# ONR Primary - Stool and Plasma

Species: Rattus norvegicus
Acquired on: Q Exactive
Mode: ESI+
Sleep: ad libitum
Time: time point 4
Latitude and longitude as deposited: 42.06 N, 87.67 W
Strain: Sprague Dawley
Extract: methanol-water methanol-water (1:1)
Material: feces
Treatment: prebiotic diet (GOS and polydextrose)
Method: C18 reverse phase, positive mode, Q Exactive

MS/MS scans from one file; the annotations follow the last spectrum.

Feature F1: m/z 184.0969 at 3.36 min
69.034: 77 "C4H5O+", 84.960: 135, 95.086: 122 "C7H11+", 129.069: 150,
137.079: 214, 138.092: 855 "C8H12NO+", 142.079: 83, 165.074: 184,
166.075: 135, 166.087: 999 "C9H12NO2+"
Feature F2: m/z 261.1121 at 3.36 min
86.097: 55, 99.045: 218 "C5H7O2+", 119.050: 73 "C8H7O+", 147.044: 259 "C9H7O2+",
163.075: 76 "C10H11O2+", 165.055: 999 "C9H9O3+", 197.096: 113 "C14H13O+", 199.112: 80 "C14H15O+",
225.092: 97 "C15H13O2+", 261.110: 73 "precursor"
Feature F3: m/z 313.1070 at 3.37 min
107.050: 78 "C7H7O+", 221.096: 183 "C16H13O+", 225.091: 207 "C15H13O2+", 249.092: 294 "C17H13O2+",
253.086: 216 "C16H13O3+", 267.102: 581 "C17H15O3+", 277.086: 132 "C18H13O3+", 295.097: 999 "C18H15O4+",
296.100: 86, 313.107: 292 "precursor"
Feature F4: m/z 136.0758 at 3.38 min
67.055: 180 "C5H7+", 81.071: 93 "C6H9+", 91.055: 420 "C7H7+", 93.070: 324 "C7H9+",
95.050: 98 "C6H7O+", 95.086: 148, 107.086: 110, 109.102: 163,
119.086: 231, 136.076: 999 "precursor"
Feature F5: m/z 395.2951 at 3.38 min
81.070: 177 "C6H9+", 105.071: 121 "C8H9+", 109.102: 194 "C8H13+", 133.102: 121 "C10H13+",
145.102: 185 "C11H13+", 157.101: 204 "C12H13+", 251.179: 191 "C19H23+", 269.189: 144,
377.285: 408 "C27H37O+", 395.295: 999 "precursor"

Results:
F1 (184.0969): Likely formula C9H13NO3 ([M+H]+, ion C9H14NO3+).
F2 (261.1121): Ion formula C15H17O4+; adduct and structure open.
F3 (313.1070): Likely formula C18H16O5 ([M+H]+, ion C18H17O5+).
F4 (136.0758): Ion formula C8H10NO+; adduct and structure open.
F5 (395.2951): Ion formula C27H39O2+; adduct and structure open.
